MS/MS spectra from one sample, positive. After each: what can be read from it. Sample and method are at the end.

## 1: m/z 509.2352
Strong [>50%]: 465.2451 [C23H38NaO8+ (loss of CO2)]	509.2350 [C24H38NaO10+ precursor]
Medium [10-50%]: 423.2347 [C21H36NaO7+ (loss of C3H2O3)]
Weak [<10%]: 227.0520	447.2352
Call: Ion C24H38NaO10+, likely [M+Na]+ of C24H38O10; structure open. It comes off at 486 s.

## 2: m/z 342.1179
Strong [>50%]: 135.0439 [C8H7O2+]	161.0595 [C10H9O2+]
Medium [10-50%]: 203.0700 [C12H11O3+]	221.0803 [C12H13O4+]
Weak [<10%]: 131.0491 [C9H7O+]	175.0753 [C11H11O2+]
Call: Ion formula C15H20NO8+; adduct and structure open. It comes off at 417 s.

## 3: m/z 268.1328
Strong [>50%]: 131.0490 [C9H7O+]
Medium [10-50%]: 121.0646 [C8H9O+]	136.0616
Weak [<10%]: 103.0540 [C8H7+]	268.1319 [C17H18NO2+ precursor]
Call: Ion formula C17H18NO2+; adduct and structure open. It comes off at 471 s.

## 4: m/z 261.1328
Strong [>50%]: 81.0698 [C6H9+]	99.0804 [C6H11O+]
Medium [10-50%]: 71.0855 [C5H11+]	97.0283 [C5H5O2+]	261.1302 [C12H21O6+ precursor]
Weak [<10%]: 70.0650	127.0388 [C6H7O3+]	136.0757
Call: Ion formula C12H21O6+; adduct and structure open. It comes off at 513 s.

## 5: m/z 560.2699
Strong [>50%]: 85.0283 [C4H5O2+]	127.0388 [C6H7O3+]	157.1010 [C12H13+]	199.1478 [C15H19+]	217.1584 [C15H21O+]
Medium [10-50%]: 97.0283 [C5H5O2+]	105.0182 [C3H5O4+]	119.0855 [C9H11+]	143.0853 [C11H11+]	145.0493 [C6H9O4+]
Call: Ion C26H42NO12+, likely [M+NH4]+ of C26H38O12; structure open. It comes off at 439 s.

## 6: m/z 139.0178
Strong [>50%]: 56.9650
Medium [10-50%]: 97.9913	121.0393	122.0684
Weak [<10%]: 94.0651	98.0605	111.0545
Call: Not annotated. It comes off at 506 s.

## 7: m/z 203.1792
Strong [>50%]: 203.1792 [C15H23+ precursor]
Medium [10-50%]: 93.0699 [C7H9+]	95.0855 [C7H11+]	105.0697 [C8H9+ (loss of C7H14)]	107.0854 [C8H11+ (loss of C7H12)]	109.1012 [C8H13+ (loss of C7H10)]	121.1010 [C9H13+ (loss of C6H10)]	133.1012 [C10H13+ (loss of C5H10)]	147.1165 [C11H15+ (loss of C4H8)]	161.1321 [C12H17+ (loss of C3H6)]
Call: Ion formula C15H23+; adduct and structure open. It comes off at 486 s.

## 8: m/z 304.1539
Strong [>50%]: 259.0960 [C15H15O4+ (loss of C2H7N)]
Medium [10-50%]: 161.0594 [C10H9O2+]	231.1012 [C14H15O3+ (loss of C3H7NO)]
Weak [<10%]: 171.0801	199.0750 [C13H11O2+]	203.1064	209.0592	216.0776	227.0696
Call: Ion formula C17H22NO4+; adduct and structure open. It comes off at 546 s.

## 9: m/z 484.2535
Strong [>50%]: 159.1167 [C12H15+]
Medium [10-50%]: 85.0284 [C4H5O2+]	105.0698 [C8H9+]	109.1011 [C8H13+]	117.0697 [C9H9+]	119.0853 [C9H11+]	131.0853 [C10H11+]	145.1010 [C11H13+]	173.1323 [C13H17+]	201.1635 [C15H21+]
Call: Ion C24H38NO9+, likely [M+NH4]+ of C24H34O9; structure open. It comes off at 430 s.

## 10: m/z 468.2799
Strong [>50%]: 73.0284 [C3H5O2+]	85.0284 [C4H5O2+]	97.0284 [C5H5O2+]	145.0494 [C6H9O4+]
Medium [10-50%]: 69.0335 [C4H5O+]	109.0283 [C6H5O2+]	115.0389 [C5H7O3+]	127.0387 [C6H7O3+]	133.0493 [C5H9O4+]	140.0681
Call: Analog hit: 2-octoxy-6-[[(2S,3R,4S,5R)-3,4,5-trihydroxyoxan-2-yl]oxymethyl]oxane-3,4,5-triol | CCCCCCCCOC1OC(COC2OCC(O)C(O)C2O)C(O)C(O)C1O | [M+NH4]+ | delta +26.0157 | +C2H2. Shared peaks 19, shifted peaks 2. That gives C21H38O10 ([M+NH4]+). The formula is firmer than the structure. It comes off at 438 s.

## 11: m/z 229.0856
Strong [>50%]: 229.0856 [C14H13O3+ precursor]
Medium [10-50%]: 131.0490 [C9H7O+ (loss of C5H6O2)]	201.0907 [C13H13O2+ (loss of CO)]
Weak [<10%]: 141.0697 [C11H9+ (loss of C3H4O3)]	169.0645 [C12H9O+ (loss of C2H4O2)]	179.0488 [C13H7O+ (loss of CH6O2)]	183.0803 [C13H11O+ (loss of CH2O2)]	186.0672 [C12H10O2+•]	197.0595 [C13H9O2+ (loss of CH4O)]	211.0752 [C14H11O2+ (loss of H2O)]
Call: C14H12O3, seen as [M+H]+. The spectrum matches Desmethoxyyangonin, COc1cc(C=Cc2ccccc2)oc(=O)c1 (MSI level 2). It comes off at 565 s.

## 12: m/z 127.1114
Strong [>50%]: 67.0543 [C5H7+ (loss of C3H8O)]	109.1011 [C8H13+ (loss of H2O)]
Medium [10-50%]: 53.0389 [C4H5+ (loss of C4H10O)]	67.0178	69.0335 [C4H5O+ (loss of C4H10)]	81.0334	83.0854 [C6H11+ (loss of C2H4O)]	86.0598	97.0283	109.0284
Call: Ion formula C8H15O+; adduct and structure open. It comes off at 620 s.

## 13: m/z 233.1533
Strong [>50%]: 137.0595 [C8H9O2+ (loss of C7H12)]	233.1532 [C15H21O2+ precursor]
Medium [10-50%]: 95.0855 [C7H11+]	109.1010 [C8H13+]	151.0755 [C9H11O2+ (loss of C6H10)]	165.0909 [C10H13O2+ (loss of C5H8)]
Weak [<10%]: 69.0699 [C5H9+]	158.9872	163.0756 [C10H11O2+ (loss of C5H10)]	177.0909 [C11H13O2+ (loss of C4H8)]
Call: Ion C15H21O2+, likely [M+H]+ of C15H20O2; structure open. It comes off at 446 s.

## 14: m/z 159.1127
Strong [>50%]: 72.0807 [C4H10N+ (loss of C3H5NO2)]	86.0963 [C5H12N+ (loss of C2H3NO2)]	114.0912 [C6H12NO+ (loss of CH3NO)]
Medium [10-50%]: 69.0699 [C5H9+ (loss of C2H6N2O2)]	118.0860 [C5H12NO2+ (loss of C2H3N)]	131.1178 [C6H15N2O+ (loss of CO)]
Weak [<10%]: 58.0289 [C2H4NO+]	72.0443 [C3H6NO+ (loss of C4H9NO)]	90.0548 [C3H8NO2+ (loss of C4H7N)]	138.0806
Call: Ion formula C7H15N2O2+; adduct and structure open. It comes off at 400 s.

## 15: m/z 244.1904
Strong [>50%]: 180.1745 [C12H22N+ (loss of CH2O2 + H2O)]	226.1798 [C13H24NO2+ (loss of H2O)]
Medium [10-50%]: 81.0698 [C6H9+]	83.0854 [C6H11+]	95.0854 [C7H11+]	97.1012 [C7H13+]	112.0504	163.1479 [C12H19+ (loss of CH7NO3)]	181.1586 [C12H21O+ (loss of CH5NO2)]	198.1848 [C12H24NO+ (loss of CH2O2)]
Call: Ion C13H26NO3+, likely [M+H]+ of C13H25NO3; structure open. Class: Fatty Acyls. It comes off at 459 s.
Possible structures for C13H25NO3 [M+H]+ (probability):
- 13-amino-13-oxotridecanoic acid, NC(=O)CCCCCCCCCCCC(=O)O (in silico) (21%)
- other (79%)

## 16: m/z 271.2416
Strong [>50%]: 271.2417 [C20H31+ precursor]
Medium [10-50%]: 81.0698 [C6H9+]	95.0855 [C7H11+]	107.0854 [C8H11+]	109.1011 [C8H13+]	121.1011 [C9H13+]	149.1322 [C11H17+]	161.1323 [C12H17+]	163.1478 [C12H19+]	215.1794 [C16H23+ (loss of C4H8)]
Call: Ion formula C20H31+; adduct and structure open. It comes off at 434 s.

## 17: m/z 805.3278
Strong [>50%]: 204.0655 [C11H10NO3+]	458.1704 [C26H24N3O5+]
Medium [10-50%]: 166.0862 [C9H12NO2+]	269.1279 [C16H17N2O2+]	287.1388 [C16H19N2O3+]	325.1178 [C18H17N2O4+]	399.1581 [C26H23O4+]	446.1707 [C25H24N3O5+]	569.2373	611.2497
Call: [M+H]+ of C41H48N4O13. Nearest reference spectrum Ep-PxB-5, C=CC1=C(C)C(=Cc2[nH]c(C3c4[nH]c(Cc5[nH]c(C=O)c(C)c5CCOC5OC(CO)C(O)C(O)C5O)c(C)c4C(=O)C3C(=O)OC)c(CCC(=O)O)c2C)NC1=O; the fit is partial, so an isomer is as likely. It comes off at 433 s.

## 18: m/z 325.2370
Strong [>50%]: 67.0543 [C5H7+]	81.0698 [C6H9+]	93.0698 [C7H9+]	95.0854 [C7H11+]	107.0855 [C8H11+]	109.1012 [C8H13+]	121.1010 [C9H13+]	135.1166 [C10H15+]	215.1792 [C16H23+]	233.1896 [C16H25O+ (loss of C3H8O3)]
Call: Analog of MG 18:3; mass difference -28.0313, -C2H4. 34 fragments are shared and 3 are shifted. Formula C19H32O4, [M+H]+. Likely change: C2H4 fewer (chain two carbons shorter). It comes off at 526 s.

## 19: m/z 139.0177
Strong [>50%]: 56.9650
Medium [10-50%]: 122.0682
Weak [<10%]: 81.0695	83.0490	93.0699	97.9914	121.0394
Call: Unknown. It comes off at 461 s.

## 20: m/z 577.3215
Strong [>50%]: 109.1011 [C8H13+]
Medium [10-50%]: 97.0284 [C5H5O2+]	127.0390 [C6H7O3+]
Weak [<10%]: 83.0855 [C6H11+]	127.1114 [C8H15O+]	145.0493	223.1324 [C13H19O3+]
Call: Ion formula C28H49O12+; adduct and structure open. It comes off at 575 s.

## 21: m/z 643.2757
Strong [>50%]: 520.2070 [C28H30N3O7+]
Medium [10-50%]: 166.0861 [C9H12NO2+]	335.1020 [C19H15N2O4+]	337.1175 [C19H17N2O4+]	355.1285 [C19H19N2O5+]	357.1434 [C19H21N2O5+]	367.1280 [C20H19N2O5+]	369.1440 [C20H21N2O5+]	403.1887 [C24H25N3O3+•]	522.2251
Call: Ion C35H39N4O8+, likely [M+H]+ of C35H38N4O8; structure open. Class: Tetrapyrroles and derivatives. It comes off at 441 s.

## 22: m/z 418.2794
Strong [>50%]: 81.0699 [C6H9+]	163.1479 [C12H19+]	203.1792 [C15H23+]
Medium [10-50%]: 85.0283 [C4H5O2+]	97.0648 [C6H9O+]	109.1012 [C8H13+]	121.1009 [C9H13+]	123.1165 [C9H15+]	145.0495 [C6H9O4+]	221.1900 [C15H25O+]
Call: Level 3: related to the [M+NH4]+ ion of 2-[(2E)-4-hydroxy-3,7-dimethylocta-2,6-dienoxy]-6-(hydroxymethyl)oxane-3,4,5-triol, CC(C)=CCC(O)C(C)=CCOC1OC(CO)C(O)C(O)C1O, with +C5H8 (+68.0626 Da). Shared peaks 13, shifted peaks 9. Likely C21H36O7, observed as [M+NH4]+. The formula is firmer than the structure. It comes off at 462 s.

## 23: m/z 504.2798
Strong [>50%]: 85.0283 [C4H5O2+]	97.0283 [C5H5O2+]	105.0181 [C3H5O4+]	127.0388 [C6H7O3+]	145.0493 [C6H9O4+]	203.1791 [C15H23+]	221.1896 [C15H25O+]
Medium [10-50%]: 109.0283 [C6H5O2+]	159.0285 [C6H7O5+]	163.1478 [C12H19+]
Call: Ion C24H42NO10+, likely [M+NH4]+ of C24H38O10; structure open. It comes off at 485 s.

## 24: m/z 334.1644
Strong [>50%]: 289.1065 [C16H17O5+ (loss of C2H7N)]
Medium [10-50%]: 191.0700 [C11H11O3+]	229.0854 [C14H13O3+]	261.1117 [C15H17O4+ (loss of C3H7NO)]
Weak [<10%]: 230.0931	239.0696	243.1013 [C15H15O3+ (loss of C3H9NO2)]	246.0883	257.0807 [C15H13O4+ (loss of C3H11NO)]
Call: Ion formula C18H24NO5+; adduct and structure open. It comes off at 508 s.

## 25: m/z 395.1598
Strong [>50%]: 159.0915 [C10H11N2+]	188.0704 [C11H10NO2+]
Medium [10-50%]: 107.0490 [C7H7O+]	130.0650 [C9H8N+]	185.0707 [C11H9N2O+]	187.0865 [C11H11N2O+]
Weak [<10%]: 146.0600 [C9H8NO+]	170.0601 [C11H8NO+]	191.0705 [C11H11O3+]	349.1523
Call: Ion C22H23N2O5+, likely [M+H]+ of C22H22N2O5; structure open. It comes off at 424 s.
Possible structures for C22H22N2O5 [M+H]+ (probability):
- O=C(CCc1ccc(O)cc1)CC(=O)NC(Cc1c[nH]c2ccccc12)C(=O)O (in silico) (21%)
- other (79%)

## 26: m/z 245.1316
Strong [>50%]: 163.0534 [C5H11N2O2S+ (loss of C6H10)]	245.1314 [C11H21N2O2S+ precursor]
Medium [10-50%]: 83.0854 [C6H11+]	113.0344 [C4H5N2O2+]
Weak [<10%]: 70.0651 [C4H8N+]	88.0755 [C4H10NO+]	113.0709 [C5H9N2O+]	118.0317 [C4H8NOS+]	120.0808 [C8H10N+]	158.0633 [C7H12NOS+ (loss of C4H9NO)]
Call: Tentative composition C11H21N2O2S+. It comes off at 471 s.

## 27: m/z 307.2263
Strong [>50%]: 67.0542 [C5H7+]	81.0698 [C6H9+]	93.0698 [C7H9+]	95.0857 [C7H11+]	109.1010 [C8H13+]	121.1008 [C9H13+]	135.1164 [C10H15+]
Medium [10-50%]: 79.0542 [C6H7+]	215.1793 [C16H23+ (loss of C3H8O3)]	307.2276 [C19H31O3+ precursor]
Call: Ion formula C19H31O3+; adduct and structure open. It comes off at 580 s.

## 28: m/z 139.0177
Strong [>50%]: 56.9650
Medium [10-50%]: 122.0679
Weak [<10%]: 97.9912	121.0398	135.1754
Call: Not annotated. It comes off at 467 s.

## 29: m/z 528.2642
Strong [>50%]: 109.0283 [C6H5O2+]	109.1011 [C8H13+]	127.0388 [C6H7O3+]
Medium [10-50%]: 85.0283 [C4H5O2+]	97.0284 [C5H5O2+]	145.0497 [C6H9O4+]	187.0604 [C8H11O5+]	271.1530 [C14H23O5+]
Weak [<10%]: 81.0334 [C5H5O+]	158.9868
Call: Ion C22H42NO13+, likely [M+NH4]+ of C22H38O13; structure open. It comes off at 413 s.

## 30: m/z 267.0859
Strong [>50%]: 105.0334 [C7H5O+]
Medium [10-50%]: 81.0335 [C5H5O+]	85.0283 [C4H5O2+]	123.0440 [C7H7O2+]
Weak [<10%]: 69.0335 [C4H5O+]	79.0542 [C6H7+]	109.0281 [C6H5O2+]	127.0389	131.0490	132.0526
Call: Ion formula C13H15O6+; adduct and structure open. May be an in-source fragment. It comes off at 397 s.

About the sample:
Organism: Nicotiana benthamiana
MS platform: Q Exactive
Study design: Kava biosynthesis genes were transiently expressed in Nicotiana benthamiana leaves to test kavalactone pathway steps. Leaves received empty vector, single genes or gene combinations, and some were also fed deuterated cinnamic acid.
Sample metadata: genotype: transient expression of PmSPS1, KOMT1 and CYP719A26
Study: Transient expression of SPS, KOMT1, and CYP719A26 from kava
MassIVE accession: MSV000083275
